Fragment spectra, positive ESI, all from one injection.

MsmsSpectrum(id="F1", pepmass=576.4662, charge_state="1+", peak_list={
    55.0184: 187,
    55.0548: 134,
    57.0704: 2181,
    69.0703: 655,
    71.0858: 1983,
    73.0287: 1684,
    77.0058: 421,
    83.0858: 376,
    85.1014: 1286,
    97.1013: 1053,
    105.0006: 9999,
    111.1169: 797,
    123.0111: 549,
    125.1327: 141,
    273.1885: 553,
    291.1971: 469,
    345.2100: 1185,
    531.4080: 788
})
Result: C32H66NO5S+; most likely C32H62O5S as [M+NH4]+. No structure assigned. Estimated probability 0.91. Retention time: 673 s.
Annotated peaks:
- 531.4080 = C30H59O5S+ (C2H7N lost)
- 273.1885 = C15H29O2S+
- 123.0111 = C3H7O3S+
- 111.1169 = C8H15+
- 105.0006 = C3H5O2S+
- 97.1013 = C7H13+
- 85.1014 = C6H13+
- 77.0058 = C2H5OS+
- 73.0287 = C3H5O2+
- 71.0858 = C5H11+
- 69.0703 = C5H9+
- 57.0704 = C4H9+
Structure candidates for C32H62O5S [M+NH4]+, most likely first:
- 0.20 CCCCCCCCCCCCCCOC(=O)CCS(=O)CCC(=O)OCCCCCCCCCCCC (in silico)
- 0.80 none of these

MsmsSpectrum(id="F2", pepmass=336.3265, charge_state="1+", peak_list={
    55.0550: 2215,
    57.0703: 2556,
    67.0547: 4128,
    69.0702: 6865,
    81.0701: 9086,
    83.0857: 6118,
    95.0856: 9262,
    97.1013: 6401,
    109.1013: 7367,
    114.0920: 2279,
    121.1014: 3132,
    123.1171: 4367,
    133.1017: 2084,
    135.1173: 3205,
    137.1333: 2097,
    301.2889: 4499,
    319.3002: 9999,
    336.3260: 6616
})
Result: C22H42NO+; most likely C22H41NO as [M+H]+. No structure assigned. Estimated probability 0.93. Retention time: 636 s.
Annotated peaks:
- 336.3260 = C22H42NO+ (precursor)
- 319.3002 = C22H39O+ (NH3 lost)
- 301.2889 = C22H37+ (H2O + NH3 lost)
- 137.1333 = C10H17+
- 135.1173 = C10H15+
- 133.1017 = C10H13+
- 123.1171 = C9H15+
- 121.1014 = C9H13+
- 114.0920 = C6H12NO+
- 109.1013 = C8H13+
- 97.1013 = C7H13+
- 95.0856 = C7H11+
- 83.0857 = C6H11+
- 81.0701 = C6H9+
- 69.0702 = C5H9+
- 67.0547 = C5H7+
- 57.0703 = C4H9+
- 55.0550 = C4H7+

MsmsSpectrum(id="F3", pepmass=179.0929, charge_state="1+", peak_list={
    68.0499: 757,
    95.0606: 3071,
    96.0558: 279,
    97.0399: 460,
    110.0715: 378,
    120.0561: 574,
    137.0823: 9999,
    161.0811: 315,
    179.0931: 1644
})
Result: Composition C8H11N4O+; not identified further. Estimated probability 1.00. Retention time: 723 s.
Annotated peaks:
- 179.0931 = C8H11N4O+ (precursor)
- 137.0823 = C6H9N4+ (C2H2O lost)
- 120.0561 = C6H6N3+ (C2H5NO lost)
- 97.0399 = C4H5N2O+ (C4H6N2 lost)
- 95.0606 = C5H7N2+ (C3H4N2O lost)
- 68.0499 = C4H6N+

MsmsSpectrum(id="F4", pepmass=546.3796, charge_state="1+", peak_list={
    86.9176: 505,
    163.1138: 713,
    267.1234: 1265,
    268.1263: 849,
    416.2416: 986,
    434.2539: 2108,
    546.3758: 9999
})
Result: Unknown. Retention time: 622 s.

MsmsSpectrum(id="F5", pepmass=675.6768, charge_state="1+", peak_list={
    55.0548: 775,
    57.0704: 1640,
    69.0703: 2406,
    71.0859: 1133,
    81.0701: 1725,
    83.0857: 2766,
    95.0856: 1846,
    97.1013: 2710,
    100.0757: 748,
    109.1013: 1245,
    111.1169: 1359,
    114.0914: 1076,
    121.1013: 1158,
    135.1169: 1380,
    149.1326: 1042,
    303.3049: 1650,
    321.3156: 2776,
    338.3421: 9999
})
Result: Composition C44H87N2O2+; not identified further. Likely class: Fatty Acyls. Estimated probability 0.99. Retention time: 641 s.
Annotated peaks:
- 338.3421 = C22H44NO+
- 321.3156 = C22H41O+
- 303.3049 = C22H39+
- 149.1326 = C11H17+
- 135.1169 = C10H15+
- 121.1013 = C9H13+
- 114.0914 = C6H12NO+
- 111.1169 = C8H15+
- 109.1013 = C8H13+
- 100.0757 = C5H10NO+
- 97.1013 = C7H13+
- 95.0856 = C7H11+
- 83.0857 = C6H11+
- 81.0701 = C6H9+
- 71.0859 = C5H11+
- 69.0703 = C5H9+
- 57.0704 = C4H9+
- 55.0548 = C4H7+

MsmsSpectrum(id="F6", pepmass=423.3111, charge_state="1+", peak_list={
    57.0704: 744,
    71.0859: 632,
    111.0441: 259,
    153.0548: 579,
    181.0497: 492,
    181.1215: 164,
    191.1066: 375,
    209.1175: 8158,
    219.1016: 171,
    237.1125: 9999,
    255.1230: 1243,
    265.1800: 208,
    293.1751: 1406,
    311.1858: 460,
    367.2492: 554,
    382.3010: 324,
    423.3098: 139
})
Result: Composition C25H43O5+; not identified further. Estimated probability 0.93. Retention time: 621 s.
Annotated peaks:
- 423.3098 = C25H43O5+ (precursor)
- 367.2492 = C21H35O5+ (C4H8 lost)
- 311.1858 = C17H27O5+
- 293.1751 = C17H25O4+
- 255.1230 = C13H19O5+
- 237.1125 = C13H17O4+
- 209.1175 = C12H17O3+
- 181.0497 = C9H9O4+
- 153.0548 = C8H9O3+
- 71.0859 = C5H11+
- 57.0704 = C4H9+

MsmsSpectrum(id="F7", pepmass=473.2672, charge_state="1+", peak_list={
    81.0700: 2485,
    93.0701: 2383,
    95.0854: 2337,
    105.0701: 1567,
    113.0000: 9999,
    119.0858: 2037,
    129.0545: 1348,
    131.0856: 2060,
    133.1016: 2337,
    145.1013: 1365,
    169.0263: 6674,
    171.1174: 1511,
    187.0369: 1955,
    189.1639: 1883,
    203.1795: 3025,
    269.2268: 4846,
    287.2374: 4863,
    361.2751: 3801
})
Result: C24H42O7P+; most likely C24H41O7P as [M+H]+. No structure assigned. Likely class: Glycerophospholipids. Estimated probability 0.96. Retention time: 761 s.
Annotated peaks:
- 361.2751 = C23H37O3+
- 287.2374 = C20H31O+
- 269.2268 = C20H29+
- 203.1795 = C15H23+
- 189.1639 = C14H21+
- 187.0369 = C4H12O6P+
- 171.1174 = C13H15+
- 169.0263 = C4H10O5P+
- 145.1013 = C11H13+
- 133.1016 = C10H13+
- 131.0856 = C10H11+
- 129.0545 = C6H9O3+
- 119.0858 = C9H11+
- 113.0000 = CH6O4P+
- 105.0701 = C8H9+
- 95.0854 = C7H11+
- 93.0701 = C7H9+
- 81.0700 = C6H9+
Structure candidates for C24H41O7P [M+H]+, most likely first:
- 0.14 CCCCCC=CCC=CCC=CCC=CCCCC(=O)OCC(O)COP(=O)(O)OC (in silico)
- 0.08 CCCCCC=CCC=CCC=CCC=CCCCC(=O)OC(CO)COP(=O)(O)OC (in silico)
- 0.78 none of these

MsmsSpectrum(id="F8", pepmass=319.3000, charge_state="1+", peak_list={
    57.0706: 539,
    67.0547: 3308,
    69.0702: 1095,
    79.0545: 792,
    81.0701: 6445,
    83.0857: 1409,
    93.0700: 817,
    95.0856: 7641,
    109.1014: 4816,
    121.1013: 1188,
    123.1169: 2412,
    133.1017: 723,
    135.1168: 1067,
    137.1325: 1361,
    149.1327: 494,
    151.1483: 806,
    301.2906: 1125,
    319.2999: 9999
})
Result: Composition C22H39O+; not identified further. Likely class: Fatty Acyls. Estimated probability 1.00. Retention time: 627 s.
Annotated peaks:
- 319.2999 = C22H39O+ (precursor)
- 301.2906 = C22H37+ (H2O lost)
- 151.1483 = C11H19+
- 149.1327 = C11H17+
- 137.1325 = C10H17+
- 135.1168 = C10H15+
- 133.1017 = C10H13+
- 123.1169 = C9H15+
- 121.1013 = C9H13+
- 109.1014 = C8H13+
- 95.0856 = C7H11+
- 93.0700 = C7H9+
- 83.0857 = C6H11+
- 81.0701 = C6H9+
- 79.0545 = C6H7+
- 69.0702 = C5H9+
- 67.0547 = C5H7+
- 57.0706 = C4H9+

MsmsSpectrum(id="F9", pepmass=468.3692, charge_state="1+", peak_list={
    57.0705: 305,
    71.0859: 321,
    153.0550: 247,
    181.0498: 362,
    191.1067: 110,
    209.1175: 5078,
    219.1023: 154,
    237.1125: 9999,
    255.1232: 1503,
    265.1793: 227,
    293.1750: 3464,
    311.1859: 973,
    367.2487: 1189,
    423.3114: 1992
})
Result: Formula only (level 4): ion C27H50NO5+; adduct uncertain. Retention time: 621 s.
Annotated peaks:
- 423.3114 = C25H43O5+ (C2H7N lost)
- 367.2487 = C21H35O5+
- 311.1859 = C17H27O5+
- 255.1232 = C13H19O5+
- 237.1125 = C13H17O4+
- 209.1175 = C12H17O3+

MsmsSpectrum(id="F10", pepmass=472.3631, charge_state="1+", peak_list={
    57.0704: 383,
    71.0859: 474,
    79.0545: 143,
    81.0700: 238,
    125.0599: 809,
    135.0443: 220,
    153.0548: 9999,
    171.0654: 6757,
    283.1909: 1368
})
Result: C26H50NO6+; most likely C26H46O6 as [M+NH4]+. No structure assigned. Estimated probability 0.93. Retention time: 639 s.
Annotated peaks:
- 283.1909 = C16H27O4+
- 171.0654 = C8H11O4+
- 153.0548 = C8H9O3+
- 125.0599 = C7H9O2+
- 71.0859 = C5H11+

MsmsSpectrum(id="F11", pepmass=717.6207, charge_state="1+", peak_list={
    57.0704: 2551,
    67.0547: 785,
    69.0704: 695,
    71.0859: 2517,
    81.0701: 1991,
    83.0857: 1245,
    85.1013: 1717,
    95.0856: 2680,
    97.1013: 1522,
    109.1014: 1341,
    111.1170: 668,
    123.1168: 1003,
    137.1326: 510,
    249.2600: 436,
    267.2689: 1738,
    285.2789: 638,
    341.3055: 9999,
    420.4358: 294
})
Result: Composition C42H85O8+; not identified further. Likely class: Glycerolipids. Estimated probability 1.00. Retention time: 623 s.
Annotated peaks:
- 341.3055 = C21H41O3+
- 285.2789 = C18H37O2+
- 267.2689 = C18H35O+
- 137.1326 = C10H17+
- 123.1168 = C9H15+
- 111.1170 = C8H15+
- 109.1014 = C8H13+
- 97.1013 = C7H13+
- 95.0856 = C7H11+
- 85.1013 = C6H13+
- 83.0857 = C6H11+
- 81.0701 = C6H9+
- 71.0859 = C5H11+
- 69.0704 = C5H9+
- 67.0547 = C5H7+
- 57.0704 = C4H9+

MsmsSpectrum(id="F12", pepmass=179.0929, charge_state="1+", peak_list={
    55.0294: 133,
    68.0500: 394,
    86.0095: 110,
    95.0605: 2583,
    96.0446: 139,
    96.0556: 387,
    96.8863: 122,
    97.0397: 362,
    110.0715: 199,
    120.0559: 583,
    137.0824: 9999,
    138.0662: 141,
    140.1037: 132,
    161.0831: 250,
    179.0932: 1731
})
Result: Composition C8H11N4O+; not identified further. Estimated probability 1.00. Retention time: 669 s.
Annotated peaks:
- 179.0932 = C8H11N4O+ (precursor)
- 137.0824 = C6H9N4+ (C2H2O lost)
- 120.0559 = C6H6N3+ (C2H5NO lost)
- 95.0605 = C5H7N2+ (C3H4N2O lost)

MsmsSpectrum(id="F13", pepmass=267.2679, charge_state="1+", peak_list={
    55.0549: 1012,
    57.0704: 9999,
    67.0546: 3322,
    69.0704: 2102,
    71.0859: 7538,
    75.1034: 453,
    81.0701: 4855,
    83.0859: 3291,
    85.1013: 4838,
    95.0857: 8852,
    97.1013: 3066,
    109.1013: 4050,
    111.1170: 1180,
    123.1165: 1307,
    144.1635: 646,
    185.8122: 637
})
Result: Composition C18H35O+; not identified further. Likely class: Fatty Acyls. Estimated probability 1.00. Retention time: 623 s.
Annotated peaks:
- 123.1165 = C9H15+
- 111.1170 = C8H15+
- 109.1013 = C8H13+
- 97.1013 = C7H13+
- 95.0857 = C7H11+
- 85.1013 = C6H13+
- 83.0859 = C6H11+
- 81.0701 = C6H9+
- 71.0859 = C5H11+
- 69.0704 = C5H9+
- 67.0546 = C5H7+
- 57.0704 = C4H9+
- 55.0549 = C4H7+

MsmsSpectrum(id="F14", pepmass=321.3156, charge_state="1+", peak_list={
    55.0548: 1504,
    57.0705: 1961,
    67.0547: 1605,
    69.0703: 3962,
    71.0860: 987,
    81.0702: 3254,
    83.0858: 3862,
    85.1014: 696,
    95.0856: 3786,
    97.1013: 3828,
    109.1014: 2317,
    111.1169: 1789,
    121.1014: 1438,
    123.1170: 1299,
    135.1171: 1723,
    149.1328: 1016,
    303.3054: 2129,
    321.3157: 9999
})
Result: Composition C22H41O+; not identified further. Likely class: Fatty Acyls. Estimated probability 1.00. Retention time: 641 s.
Annotated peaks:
- 321.3157 = C22H41O+ (precursor)
- 303.3054 = C22H39+ (H2O lost)
- 149.1328 = C11H17+
- 135.1171 = C10H15+
- 123.1170 = C9H15+
- 121.1014 = C9H13+
- 111.1169 = C8H15+
- 109.1014 = C8H13+
- 97.1013 = C7H13+
- 95.0856 = C7H11+
- 85.1014 = C6H13+
- 83.0858 = C6H11+
- 81.0702 = C6H9+
- 71.0860 = C5H11+
- 69.0703 = C5H9+
- 67.0547 = C5H7+
- 57.0705 = C4H9+
- 55.0548 = C4H7+

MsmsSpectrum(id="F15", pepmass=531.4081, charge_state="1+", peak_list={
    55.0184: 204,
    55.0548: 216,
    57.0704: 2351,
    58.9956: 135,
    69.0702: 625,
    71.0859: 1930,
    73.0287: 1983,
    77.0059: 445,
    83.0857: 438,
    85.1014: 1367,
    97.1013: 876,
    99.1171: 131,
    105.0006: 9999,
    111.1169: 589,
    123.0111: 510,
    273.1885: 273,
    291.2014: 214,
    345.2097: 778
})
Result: C30H58O5S, [M+H]+: CCCCCCCCCCCCOC(=O)CCSCCC(=O)OCCCCCCC(O)CCCCC or an isomer (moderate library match). The spectrum does not place double bonds or branches. Belongs to Organic acids and derivatives > Carboxylic acids and derivatives. Retention time: 668 s.
Annotated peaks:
- 345.2097 = C18H33O4S+
- 273.1885 = C15H29O2S+
- 123.0111 = C3H7O3S+
- 111.1169 = C8H15+
- 105.0006 = C3H5O2S+
- 99.1171 = C7H15+
- 97.1013 = C7H13+
- 85.1014 = C6H13+
- 83.0857 = C6H11+
- 77.0059 = C2H5OS+
- 73.0287 = C3H5O2+
- 71.0859 = C5H11+

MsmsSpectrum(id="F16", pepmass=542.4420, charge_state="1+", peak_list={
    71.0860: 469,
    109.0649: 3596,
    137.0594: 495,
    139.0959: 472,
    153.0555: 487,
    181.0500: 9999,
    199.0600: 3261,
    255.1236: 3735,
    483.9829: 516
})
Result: Not annotated. Retention time: 660 s.

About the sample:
Source: Mus musculus
MS platform: Q Exactive
Preparation in this study: Microflow LC on a Q Exactive.
Study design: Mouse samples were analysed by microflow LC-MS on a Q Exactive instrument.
Sample metadata: method: microflow LC, Q Exactive
Project: 07192021 samples QE data
